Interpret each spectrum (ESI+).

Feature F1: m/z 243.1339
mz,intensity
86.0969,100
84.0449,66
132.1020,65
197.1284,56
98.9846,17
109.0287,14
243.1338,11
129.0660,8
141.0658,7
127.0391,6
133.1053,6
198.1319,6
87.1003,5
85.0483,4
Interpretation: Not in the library, but it fragments like Pyroglutamylvaline (CC(C)C(NC(=O)C1CCC(=O)N1)C(=O)O) offset by +14.0157 = +CH2. That gives C11H18N2O4 ([M+H]+). Most simply one more CH2 (methylated form or homolog), position undetermined. Treat the relationship as a lead only. Retention 0.7 min.
Annotated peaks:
  84.0449 C4H6NO+ (C7H13NO3 lost)
  86.0969 C5H12N+ (C6H7NO4 lost)
  129.0660 C5H9N2O2+ (C6H10O2 lost)
  132.1020 C6H14NO2+ (C5H5NO2 lost)
  197.1284 C10H17N2O2+ (CH2O2 lost)
  243.1338 C11H19N2O4+ precursor

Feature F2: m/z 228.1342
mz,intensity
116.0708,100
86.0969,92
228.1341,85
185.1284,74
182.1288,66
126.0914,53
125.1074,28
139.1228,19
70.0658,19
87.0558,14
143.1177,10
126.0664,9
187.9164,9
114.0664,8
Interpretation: Ion C10H18N3O3+, likely [M+H]+ of C10H17N3O3; structure open. Class: Carboxylic acids and derivatives. Retention 0.7 min.
Annotated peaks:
  70.0658 C4H8N+ (C6H10N2O3 lost)
  86.0969 C5H12N+ (C5H6N2O3 lost)
  87.0558 C3H7N2O+ (C7H11NO2 lost)
  114.0664 C4H8N3O+ (C6H10O2 lost)
  116.0708 C5H10NO2+ (C5H8N2O lost)
  125.1074 C7H13N2+ (C3H5NO3 lost)
  126.0664 C5H8N3O+ (C5H10O2 lost)
  126.0914 C7H12NO+ (C3H6N2O2 lost)
  139.1228 C8H15N2+ (C2H3NO3 lost)
  143.1177 C7H15N2O+ (C3H3NO2 lost)
  182.1288 C9H16N3O+ (CH2O2 lost)
  185.1284 C9H17N2O2+ (HNCO lost)
  228.1341 C10H18N3O3+ precursor

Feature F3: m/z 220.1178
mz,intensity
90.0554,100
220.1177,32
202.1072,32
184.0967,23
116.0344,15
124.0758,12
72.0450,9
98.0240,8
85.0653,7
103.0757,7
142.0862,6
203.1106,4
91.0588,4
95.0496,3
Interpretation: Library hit: pantothenic acid; C9H17NO5; [M+H]+; CC(C)(CO)C(O)C(=O)NCCC(=O)O. Class: Organic oxygen compounds / Organooxygen compounds. Retention 0.6 min.
Annotated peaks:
  72.0450 C3H6NO+ (C6H12O4 lost)
  85.0653 C5H9O+ (C4H9NO4 lost)
  90.0554 C3H8NO2+ (C6H10O3 lost)
  95.0496 C6H7O+ (C3H11NO4 lost)
  98.0240 C4H4NO2+ (C5H14O3 lost)
  103.0757 C5H11O2+ from *C(O)C(C)(C)CO
  116.0344 C4H6NO3+ from *C(=O)NCCC(=O)O
  124.0758 C7H10NO+ (C2H8O4 lost)
  142.0862 C7H12NO2+ (C2H6O3 lost)
  184.0967 C9H14NO3+ (2 H2O lost)
  202.1072 C9H16NO4+ (H2O lost)
  220.1177 C9H18NO5+ precursor

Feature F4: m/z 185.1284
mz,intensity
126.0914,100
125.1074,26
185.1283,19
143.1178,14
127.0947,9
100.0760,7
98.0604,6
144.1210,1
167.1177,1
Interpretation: Composition C9H17N2O2+; not identified further. Retention 0.7 min.
Annotated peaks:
  98.0604 C5H8NO+ (C4H9NO lost)
  100.0760 C5H10NO+ (C4H7NO lost)
  125.1074 C7H13N2+ (C2H4O2 lost)
  126.0914 C7H12NO+ (C2H5NO lost)
  143.1178 C7H15N2O+ (C2H2O lost)
  185.1283 C9H17N2O2+ precursor

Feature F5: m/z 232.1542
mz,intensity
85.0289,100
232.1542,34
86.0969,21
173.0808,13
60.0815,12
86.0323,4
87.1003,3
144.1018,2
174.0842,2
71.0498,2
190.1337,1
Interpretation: CAR 4:0, C11H21NO4, [M+H]+ (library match). The spectrum gives chain length, not branching or attachment site. Belongs to acylcarnitine. Retention 0.7 min.
Annotated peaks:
  60.0815 C3H10N+ (C8H12O4 lost)
  71.0498 C4H7O+ (C7H15NO3 lost)
  85.0289 C4H5O2+ (C7H17NO2 lost)
  144.1018 C7H14NO2+ (C4H8O2 lost)
  173.0808 C8H13O4+ (C3H9N lost)
  232.1542 C11H22NO4+ precursor

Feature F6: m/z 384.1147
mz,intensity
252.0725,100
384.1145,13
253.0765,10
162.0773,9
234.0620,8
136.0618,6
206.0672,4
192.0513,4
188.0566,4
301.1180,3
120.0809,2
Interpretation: Level 2: S-N6-succinyladenosine | C14H17N5O8 | [M+H]+ | O=C(O)CC(Nc1ncnc2c1ncn2C1OC(CO)C(O)C1O)C(=O)O. Belongs to Nucleosides, nucleotides, and analogues > Purine nucleosides. Retention 0.7 min.
Annotated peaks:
  136.0618 C5H6N5+ protonated adenine
  162.0773 C7H8N5+
  252.0725 C9H10N5O4+ from *n1cnc2c(NC(CC(=O)O)C(=O)O)ncnc21
  384.1145 C14H18N5O8+ precursor

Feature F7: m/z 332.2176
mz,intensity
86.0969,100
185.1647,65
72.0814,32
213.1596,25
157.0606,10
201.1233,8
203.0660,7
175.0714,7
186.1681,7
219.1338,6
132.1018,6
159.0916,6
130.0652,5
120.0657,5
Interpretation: Ion C15H30N3O5+, likely [M+H]+ of C15H29N3O5; structure open. Retention 0.7 min.
Structure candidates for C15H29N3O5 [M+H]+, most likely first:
  Leu-Val-Thr, CC(C)CC(N)C(=O)NC(C(=O)NC(C(=O)O)C(C)O)C(C)C (9%)
  Ile-Val-Thr, CCC(C)C(N)C(=O)NC(C(=O)NC(C(=O)O)C(C)O)C(C)C (3%)
  not listed (88%)
Annotated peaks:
  72.0814 C4H10N+
  86.0969 C5H12N+
  120.0657 C4H10NO3+
  130.0652 C9H8N+
  132.1018 C6H14NO2+
  157.0606 C6H9N2O3+ (C9H21NO2 lost)
  159.0916 C10H11N2+ (C5H19NO5 lost)
  175.0714 C6H11N2O4+ (C9H19NO lost)
  185.1647 C10H21N2O+ (C5H9NO4 lost)
  201.1233 C9H17N2O3+ (C6H13NO2 lost)
  203.0660 C7H11N2O5+ (C8H19N lost)
  213.1596 C11H21N2O2+ (C4H9NO3 lost)
  219.1338 C9H19N2O4+ (C6H11NO lost)

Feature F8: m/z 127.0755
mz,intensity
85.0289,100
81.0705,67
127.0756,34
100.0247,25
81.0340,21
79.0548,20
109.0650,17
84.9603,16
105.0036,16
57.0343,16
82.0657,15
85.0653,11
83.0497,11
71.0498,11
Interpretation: Composition C7H11O2+; not identified further. Retention 0.6 min.
Annotated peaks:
  57.0343 C3H5O+ (C4H6O lost)
  71.0498 C4H7O+ (C3H4O lost)
  79.0548 C6H7+ (CH4O2 lost)
  81.0340 C5H5O+ (C2H6O lost)
  81.0705 C6H9+ (CH2O2 lost)
  83.0497 C5H7O+ (C2H4O lost)
  85.0289 C4H5O2+ (C3H6 lost)
  85.0653 C5H9O+ (C2H2O lost)
  109.0650 C7H9O+ (H2O lost)
  127.0756 C7H11O2+ precursor

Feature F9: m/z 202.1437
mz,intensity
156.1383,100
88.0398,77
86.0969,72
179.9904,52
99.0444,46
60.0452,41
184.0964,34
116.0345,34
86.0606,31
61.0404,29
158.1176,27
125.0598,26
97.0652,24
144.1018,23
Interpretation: Ion C10H20NO3+, likely [M+H]+ of C10H19NO3; structure open. Class: Carboxylic acids and derivatives. Retention 0.6 min.
Annotated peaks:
  60.0452 C2H6NO+ (C8H14O2 lost)
  86.0606 C4H8NO+ (C6H12O2 lost)
  86.0969 C5H12N+ (C5H8O3 lost)
  88.0398 C3H6NO2+ (C7H14O lost)
  97.0652 C6H9O+ (C4H11NO2 lost)
  99.0444 C5H7O2+ (C5H13NO lost)
  116.0345 C4H6NO3+ (C6H14 lost)
  125.0598 C7H9O2+ (C3H11NO lost)
  144.1018 C7H14NO2+ (C3H6O lost)
  156.1383 C9H18NO+ (CH2O2 lost)
  158.1176 C8H16NO2+ (C2H4O lost)

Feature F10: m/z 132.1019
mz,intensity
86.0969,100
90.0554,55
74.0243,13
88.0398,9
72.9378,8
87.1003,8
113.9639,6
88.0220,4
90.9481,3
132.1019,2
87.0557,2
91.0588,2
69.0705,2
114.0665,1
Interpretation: Ion C6H14NO2+, likely [M+H]+ of C6H13NO2; structure open. Class: Carboxylic acids and derivatives. Retention 0.6 min.
Annotated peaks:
  74.0243 C2H4NO2+ (C4H10 lost)
  86.0969 C5H12N+ (CH2O2 lost)
  88.0398 C3H6NO2+ (C3H8 lost)
  90.0554 C3H8NO2+ (C3H6 lost)
  132.1019 C6H14NO2+ precursor

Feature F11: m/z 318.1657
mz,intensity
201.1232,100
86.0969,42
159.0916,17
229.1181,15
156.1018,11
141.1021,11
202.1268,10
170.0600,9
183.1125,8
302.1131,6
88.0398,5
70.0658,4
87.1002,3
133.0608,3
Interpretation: Ion C13H24N3O6+, likely [M+H]+ of C13H23N3O6; structure open. Class: Polypeptides. Retention 0.6 min.
Structure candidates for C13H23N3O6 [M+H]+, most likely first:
  Asp-Ile-Ala, CCC(C)C(NC(=O)C(N)CC(=O)O)C(=O)NC(C)C(=O)O (30%)
  Ile-Asp-Ala, CCC(C)C(N)C(=O)NC(CC(=O)O)C(=O)NC(C)C(=O)O (4%)
  not listed (66%)
Annotated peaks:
  70.0658 C4H8N+
  86.0969 C5H12N+
  88.0398 C3H6NO2+
  141.1021 C7H13N2O+ (C6H11NO5 lost)
  156.1018 C8H14NO2+ (C5H10N2O4 lost)
  159.0916 C10H11N2+ (C3H13NO6 lost)
  170.0600 C11H8NO+ (C2H16N2O5 lost)
  183.1125 C9H15N2O2+ (C4H9NO4 lost)
  201.1232 C9H17N2O3+ (C4H7NO3 lost)
  229.1181 C10H17N2O4+ (C3H7NO2 lost)

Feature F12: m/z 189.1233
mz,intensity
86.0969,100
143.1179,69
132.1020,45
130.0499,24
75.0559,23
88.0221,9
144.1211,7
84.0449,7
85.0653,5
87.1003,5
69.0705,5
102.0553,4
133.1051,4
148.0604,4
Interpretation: Ion C8H17N2O3+, likely [M+H]+ of C8H16N2O3; structure open. Class: Carboxylic acids and derivatives. Retention 0.6 min.
Structure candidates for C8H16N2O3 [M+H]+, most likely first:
  Gly-Ile, CCC(C)C(NC(=O)CN)C(=O)O (15%)
  Gly-Leu, CC(C)CC(NC(=O)CN)C(=O)O (12%)
  not listed (73%)
Annotated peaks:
  69.0705 C5H9+ (C3H8N2O3 lost)
  75.0559 C2H7N2O+ (C6H10O2 lost)
  84.0449 C4H6NO+ (C4H11NO2 lost)
  85.0653 C5H9O+ (C3H8N2O2 lost)
  86.0969 C5H12N+ (C3H5NO3 lost)
  102.0553 C4H8NO2+ (C4H9NO lost)
  130.0499 C5H8NO3+ (C3H9N lost)
  132.1020 C6H14NO2+ (C2H3NO lost)
  143.1179 C7H15N2O+ (CH2O2 lost)

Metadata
Species: Homo sapiens
Mass spectrometer: Q Exactive
Study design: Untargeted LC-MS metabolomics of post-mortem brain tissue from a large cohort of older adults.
Sample metadata: material: brain tissue
Dataset: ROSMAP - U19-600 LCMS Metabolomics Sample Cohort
